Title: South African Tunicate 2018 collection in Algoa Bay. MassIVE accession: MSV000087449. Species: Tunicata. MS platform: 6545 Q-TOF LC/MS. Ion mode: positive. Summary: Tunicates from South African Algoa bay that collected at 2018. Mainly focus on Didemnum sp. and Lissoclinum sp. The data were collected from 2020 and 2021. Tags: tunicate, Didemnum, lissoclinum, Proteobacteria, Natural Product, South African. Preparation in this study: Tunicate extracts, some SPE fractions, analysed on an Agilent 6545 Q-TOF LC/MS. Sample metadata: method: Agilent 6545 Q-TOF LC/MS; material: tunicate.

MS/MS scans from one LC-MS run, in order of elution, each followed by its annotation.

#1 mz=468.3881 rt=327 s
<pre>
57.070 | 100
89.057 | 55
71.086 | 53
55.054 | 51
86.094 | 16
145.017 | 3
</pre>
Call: Ion C24H54NO7+, likely [M+NH4]+ of C24H50O7; structure open. Class: Organooxygen compounds. Confidence 0.91.
Peaks:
55.054: C4H7+
57.070: C4H9+
71.086: C5H11+
Structure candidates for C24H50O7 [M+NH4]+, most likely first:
Hexaethylene glycol monododecyl ether, CCCCCCCCCCCCOCCOCCOCCOCCOCCOCCO (0.54)
not listed (0.46)

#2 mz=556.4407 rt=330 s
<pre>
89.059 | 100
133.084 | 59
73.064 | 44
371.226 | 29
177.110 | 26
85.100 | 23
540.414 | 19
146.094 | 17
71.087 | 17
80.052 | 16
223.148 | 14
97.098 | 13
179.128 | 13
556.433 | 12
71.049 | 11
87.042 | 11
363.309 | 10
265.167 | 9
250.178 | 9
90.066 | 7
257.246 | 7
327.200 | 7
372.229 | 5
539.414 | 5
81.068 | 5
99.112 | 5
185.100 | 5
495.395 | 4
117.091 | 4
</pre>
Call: Ion C28H62NO9+, likely [M+NH4]+ of C28H58O9; structure open. Class: Organooxygen compounds. Confidence 0.93.
Peaks:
71.049: C4H7O+
73.064: C4H9O+
85.100: C6H13+
89.059: C4H9O2+
117.091: C6H13O2+
179.128: C8H19O4+
223.148: C17H19+
257.246: C16H33O2+
327.200: C14H31O8+
363.309: C20H43O5+ (C8H19NO4 lost)
371.226: C16H35O9+ (C12H27N lost)
539.414: C28H59O9+ (NH3 lost)
Structure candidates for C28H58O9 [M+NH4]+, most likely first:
Octaethylene glycol monododecyl ether, CCCCCCCCCCCCOCCOCCOCCOCCOCCOCCOCCOCCO (0.50)
CCCCCCOCCOCCOCCOCCOCCOCCOCCOCCOCCCCCC (0.04)
not listed (0.46)

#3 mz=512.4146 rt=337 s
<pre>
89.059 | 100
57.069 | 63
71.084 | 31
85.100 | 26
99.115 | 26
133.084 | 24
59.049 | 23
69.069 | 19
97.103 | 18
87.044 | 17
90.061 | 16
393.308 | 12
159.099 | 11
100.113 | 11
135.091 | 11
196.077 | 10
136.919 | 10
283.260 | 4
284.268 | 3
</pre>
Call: Ion C26H58NO8+, likely [M+NH4]+ of C26H54O8; structure open. Class: Organooxygen compounds. Confidence 0.93.
Peaks:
57.069: C4H9+
59.049: C3H7O+
69.069: C5H9+
85.100: C6H13+
87.044: C4H7O2+
89.059: C4H9O2+
Structure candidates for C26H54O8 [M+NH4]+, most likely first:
Dodecylheptaglycol, CCCCCCCCCCCCOCCOCCOCCOCCOCCOCCOCCO (0.53)
not listed (0.47)

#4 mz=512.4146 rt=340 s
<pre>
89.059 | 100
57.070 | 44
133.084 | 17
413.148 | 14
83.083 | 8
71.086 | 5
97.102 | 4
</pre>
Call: Ion C26H58NO8+, likely [M+NH4]+ of C26H54O8; structure open. Class: Organooxygen compounds. Confidence 0.93.
Peaks:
57.070: C4H9+
71.086: C5H11+
89.059: C4H9O2+
Structure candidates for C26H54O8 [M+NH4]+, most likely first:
Dodecylheptaglycol, CCCCCCCCCCCCOCCOCCOCCOCCOCCOCCOCCO (0.53)
not listed (0.47)

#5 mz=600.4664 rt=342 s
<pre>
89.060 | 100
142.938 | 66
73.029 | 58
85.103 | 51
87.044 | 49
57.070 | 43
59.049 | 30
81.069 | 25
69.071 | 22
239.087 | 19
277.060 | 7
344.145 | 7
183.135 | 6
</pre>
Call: [M+NH4]+ of C30H62O10: Polidocanol, CCCCCCCCCCCCOCCOCCOCCOCCOCCOCCOCCOCCOCCO, or an isomer much like it. Class: Organooxygen compounds. Confidence 1.00.
Peaks:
57.070: C4H9+
59.049: C3H7O+
69.071: C5H9+
73.029: C3H5O2+
87.044: C4H7O2+
89.060: C4H9O2+
Structure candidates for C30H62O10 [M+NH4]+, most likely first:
Polidocanol, CCCCCCCCCCCCOCCOCCOCCOCCOCCOCCOCCOCCOCCO (0.44)
CCCCCCOCCOCCOCCOCCOCCOCCOCCOCCOCCOCCCCCC (0.05)
CCCCCCCCOCCOCCOCCOCCOCCOCCOCCOCCOCCOCCCC (0.03)
CCCCCCCCCCCCC(O)COCCOCCOCCOCCOCCOCCOCCOCCO (0.03)
not listed (0.45)

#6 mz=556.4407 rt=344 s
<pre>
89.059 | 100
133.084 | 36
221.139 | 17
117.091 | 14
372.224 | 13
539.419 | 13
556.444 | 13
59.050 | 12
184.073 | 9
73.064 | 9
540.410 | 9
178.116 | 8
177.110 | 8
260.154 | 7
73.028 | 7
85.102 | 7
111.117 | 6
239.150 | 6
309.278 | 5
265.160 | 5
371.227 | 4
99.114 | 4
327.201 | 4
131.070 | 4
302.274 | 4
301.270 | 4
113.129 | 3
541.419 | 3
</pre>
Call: Ion C28H62NO9+, likely [M+NH4]+ of C28H58O9; structure open. Class: Organooxygen compounds. Confidence 0.92.
Peaks:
59.050: C3H7O+
73.028: C3H5O2+
73.064: C4H9O+
89.059: C4H9O2+
111.117: C8H15+
117.091: C6H13O2+
131.070: C6H11O3+
221.139: C10H21O5+
239.150: C10H23O6+
327.201: C14H31O8+
371.227: C16H35O9+ (C12H27N lost)
372.224: C15H34NO9+ (C13H28 lost)
540.410: C27H58NO9+ (CH4 lost)
556.444: precursor
Structure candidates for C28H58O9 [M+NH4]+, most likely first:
Octaethylene glycol monododecyl ether, CCCCCCCCCCCCOCCOCCOCCOCCOCCOCCOCCOCCO (0.50)
CCCCCCOCCOCCOCCOCCOCCOCCOCCOCCOCCCCCC (0.08)
CCCCCCCOCCOCCOCCOCCOCCOCCOCCOCCOCCCCC (0.06)
not listed (0.36)

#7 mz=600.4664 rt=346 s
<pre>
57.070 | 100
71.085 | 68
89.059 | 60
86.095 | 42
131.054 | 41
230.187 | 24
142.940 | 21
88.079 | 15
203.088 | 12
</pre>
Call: [M+NH4]+ of C30H62O10: Polidocanol, CCCCCCCCCCCCOCCOCCOCCOCCOCCOCCOCCOCCOCCO, or an isomer much like it. Confidence 0.91.
Peaks:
57.070: C4H9+
71.085: C5H11+
89.059: C4H9O2+
Structure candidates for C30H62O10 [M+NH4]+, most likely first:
Polidocanol, CCCCCCCCCCCCOCCOCCOCCOCCOCCOCCOCCOCCOCCO (0.37)
CCCCCCCCOCCOCCOCCOCCOCCOCCOCCOCCOCCOCCCC (0.05)
not listed (0.58)

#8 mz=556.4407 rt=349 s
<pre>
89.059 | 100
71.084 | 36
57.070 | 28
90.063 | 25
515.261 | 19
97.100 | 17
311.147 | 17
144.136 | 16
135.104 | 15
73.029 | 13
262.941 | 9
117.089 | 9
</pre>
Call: Ion C28H62NO9+, likely [M+NH4]+ of C28H58O9; structure open. Class: Organooxygen compounds. Confidence 0.95.
Peaks:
57.070: C4H9+
89.059: C4H9O2+
97.100: C7H13+
Structure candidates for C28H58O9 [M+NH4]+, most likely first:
Octaethylene glycol monododecyl ether, CCCCCCCCCCCCOCCOCCOCCOCCOCCOCCOCCOCCO (0.45)
CCCCCCCCOCCOCCOCCOCCOCCOCCOCCOCCOCCCC (0.04)
CCCCCCOCCOCCOCCOCCOCCOCCOCCOCCOCCCCCC (0.04)
not listed (0.47)

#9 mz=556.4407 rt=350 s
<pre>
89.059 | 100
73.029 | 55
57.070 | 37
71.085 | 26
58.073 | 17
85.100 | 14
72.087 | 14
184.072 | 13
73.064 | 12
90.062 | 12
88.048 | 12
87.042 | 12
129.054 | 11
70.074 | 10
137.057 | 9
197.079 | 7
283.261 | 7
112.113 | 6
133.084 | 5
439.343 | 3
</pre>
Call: Ion C28H62NO9+, likely [M+NH4]+ of C28H58O9; structure open. Confidence 1.00.
Peaks:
57.070: C4H9+
71.085: C5H11+
73.029: C3H5O2+
85.100: C6H13+
89.059: C4H9O2+
129.054: C6H9O3+
184.072: C9H12O4+•
Structure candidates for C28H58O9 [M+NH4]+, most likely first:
Octaethylene glycol monododecyl ether, CCCCCCCCCCCCOCCOCCOCCOCCOCCOCCOCCOCCO (0.45)
CCCCCCOCCOCCOCCOCCOCCOCCOCCOCCOCCCCCC (0.04)
not listed (0.51)

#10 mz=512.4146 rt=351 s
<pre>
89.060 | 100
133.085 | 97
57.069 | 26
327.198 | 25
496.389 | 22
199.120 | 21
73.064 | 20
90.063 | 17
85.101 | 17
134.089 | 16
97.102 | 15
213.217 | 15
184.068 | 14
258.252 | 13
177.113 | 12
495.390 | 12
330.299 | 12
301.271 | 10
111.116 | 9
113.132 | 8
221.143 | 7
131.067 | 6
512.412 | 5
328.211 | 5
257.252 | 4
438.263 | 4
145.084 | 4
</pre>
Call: Composition C26H58NO8+; not identified further. Class: Organooxygen compounds. Confidence 0.92.
Peaks:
57.069: C4H9+
73.064: C4H9O+
85.101: C6H13+
89.060: C4H9O2+
97.102: C7H13+
113.132: C8H17+
133.085: C6H13O3+
177.113: C8H17O4+
495.390: C26H55O8+ (NH3 lost)
512.412: precursor

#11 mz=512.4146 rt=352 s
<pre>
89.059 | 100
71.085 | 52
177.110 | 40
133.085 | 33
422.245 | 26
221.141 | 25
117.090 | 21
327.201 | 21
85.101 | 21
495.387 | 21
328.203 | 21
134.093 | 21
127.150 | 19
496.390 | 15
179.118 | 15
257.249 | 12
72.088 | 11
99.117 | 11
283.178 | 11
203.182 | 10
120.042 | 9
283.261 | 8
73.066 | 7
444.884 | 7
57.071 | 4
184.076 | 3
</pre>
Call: Composition C26H58NO8+; not identified further. Class: Organooxygen compounds. Confidence 0.95.
Peaks:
71.085: C5H11+
85.101: C6H13+
89.059: C4H9O2+
99.117: C7H15+
117.090: C6H13O2+
221.141: C13H19NO2+•
257.249: C16H33O2+
327.201: C14H31O8+ (C12H27N lost)
495.387: C26H55O8+ (NH3 lost)

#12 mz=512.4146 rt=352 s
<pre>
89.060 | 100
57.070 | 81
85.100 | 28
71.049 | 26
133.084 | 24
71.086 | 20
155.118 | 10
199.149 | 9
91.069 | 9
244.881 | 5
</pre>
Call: Ion C26H58NO8+, likely [M+NH4]+ of C26H54O8; structure open. Class: Organooxygen compounds. Confidence 0.94.
Peaks:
57.070: C4H9+
71.049: C4H7O+
71.086: C5H11+
85.100: C6H13+
89.060: C4H9O2+
199.149: C15H19+
Structure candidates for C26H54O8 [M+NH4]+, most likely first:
Dodecylheptaglycol, CCCCCCCCCCCCOCCOCCOCCOCCOCCOCCOCCO (0.53)
not listed (0.47)

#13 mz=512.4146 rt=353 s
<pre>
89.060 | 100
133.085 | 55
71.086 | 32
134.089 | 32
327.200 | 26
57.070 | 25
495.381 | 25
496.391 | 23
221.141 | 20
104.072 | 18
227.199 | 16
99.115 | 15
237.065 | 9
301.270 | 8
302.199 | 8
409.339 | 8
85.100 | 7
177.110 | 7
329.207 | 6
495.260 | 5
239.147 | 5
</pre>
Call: Composition C26H58NO8+; not identified further. Confidence 0.93.
Peaks:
57.070: C4H9+
71.086: C5H11+
85.100: C6H13+
89.060: C4H9O2+
133.085: C6H13O3+
221.141: C13H19NO2+•
327.200: C14H31O8+ (C12H27N lost)

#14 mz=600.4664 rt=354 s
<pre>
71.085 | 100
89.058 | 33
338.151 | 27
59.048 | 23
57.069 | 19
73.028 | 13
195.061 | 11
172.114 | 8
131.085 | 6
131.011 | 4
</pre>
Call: [M+NH4]+ of C30H62O10: Polidocanol, CCCCCCCCCCCCOCCOCCOCCOCCOCCOCCOCCOCCOCCO, or an isomer much like it. Class: Organooxygen compounds. Confidence 0.93.
Peaks:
57.069: C4H9+
71.085: C5H11+
73.028: C3H5O2+
131.085: C10H11+
Structure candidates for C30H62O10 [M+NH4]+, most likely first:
Polidocanol, CCCCCCCCCCCCOCCOCCOCCOCCOCCOCCOCCOCCOCCO (0.34)
CCCCCCCCOCCOCCOCCOCCOCCOCCOCCOCCOCCOCCCC (0.06)
CCCCCCCCCCOCCOCCOCCOCCOCCOCCOCCOCCOCCOCC (0.04)
CCCCCCCOCCOCCOCCOCCOCCOCCOCCOCCOCCOCC(C)CC (0.03)
not listed (0.53)

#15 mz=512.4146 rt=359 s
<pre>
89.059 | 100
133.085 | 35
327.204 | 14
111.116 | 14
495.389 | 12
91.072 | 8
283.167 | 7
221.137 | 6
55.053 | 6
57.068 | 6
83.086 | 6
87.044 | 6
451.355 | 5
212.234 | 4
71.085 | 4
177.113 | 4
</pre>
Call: Ion C26H58NO8+, likely [M+NH4]+ of C26H54O8; structure open. Class: Organooxygen compounds. Confidence 0.91.
Peaks:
55.053: C4H7+
71.085: C5H11+
83.086: C6H11+
87.044: C4H7O2+
89.059: C4H9O2+
133.085: C6H13O3+
495.389: C26H55O8+ (NH3 lost)
Structure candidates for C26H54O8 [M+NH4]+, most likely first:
Dodecylheptaglycol, CCCCCCCCCCCCOCCOCCOCCOCCOCCOCCOCCO (0.30)
CCCCCCCCCCC(C)OCCOCCOCCOCCOCCOCCOCCO (in silico) (0.05)
not listed (0.65)

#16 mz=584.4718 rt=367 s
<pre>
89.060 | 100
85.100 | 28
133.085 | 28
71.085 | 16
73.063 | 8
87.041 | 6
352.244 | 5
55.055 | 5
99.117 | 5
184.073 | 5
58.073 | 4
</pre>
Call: Ion C30H66NO9+, likely [M+NH4]+ of C30H62O9; structure open. Class: Organooxygen compounds. Confidence 0.94.
Peaks:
55.055: C4H7+
71.085: C5H11+
85.100: C6H13+
89.060: C4H9O2+
99.117: C7H15+
133.085: C6H13O3+
Structure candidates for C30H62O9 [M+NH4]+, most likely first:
CCCCCCCCCCCCCCOCCOCCOCCOCCOCCOCCOCCOCCO (0.45)
not listed (0.55)

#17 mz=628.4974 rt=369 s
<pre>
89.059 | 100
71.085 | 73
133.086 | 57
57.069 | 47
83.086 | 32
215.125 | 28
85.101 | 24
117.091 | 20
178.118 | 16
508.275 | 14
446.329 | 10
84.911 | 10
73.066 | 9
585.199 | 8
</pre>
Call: Ion C32H70NO10+, likely [M+NH4]+ of C32H66O10; structure open. Class: Organooxygen compounds. Confidence 0.93.
Peaks:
57.069: C4H9+
71.085: C5H11+
83.086: C6H11+
85.101: C6H13+
89.059: C4H9O2+
117.091: C6H13O2+
133.086: C6H13O3+
Structure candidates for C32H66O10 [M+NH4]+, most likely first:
CCCCCCCCCCCCCCOCCOCCOCCOCCOCCOCCOCCOCCOCCO (0.50)
not listed (0.50)

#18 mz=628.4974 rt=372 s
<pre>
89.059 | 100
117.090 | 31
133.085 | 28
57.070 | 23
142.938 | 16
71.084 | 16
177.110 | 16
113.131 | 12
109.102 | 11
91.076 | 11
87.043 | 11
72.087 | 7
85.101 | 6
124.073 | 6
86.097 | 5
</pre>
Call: Ion C32H70NO10+, likely [M+NH4]+ of C32H66O10; structure open. Class: Organooxygen compounds. Confidence 0.93.
Peaks:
57.070: C4H9+
85.101: C6H13+
87.043: C4H7O2+
89.059: C4H9O2+
91.076: C4H11O2+
133.085: C6H13O3+
Structure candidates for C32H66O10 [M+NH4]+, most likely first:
CCCCCCCCCCCCCCOCCOCCOCCOCCOCCOCCOCCOCCOCCO (0.50)
not listed (0.50)
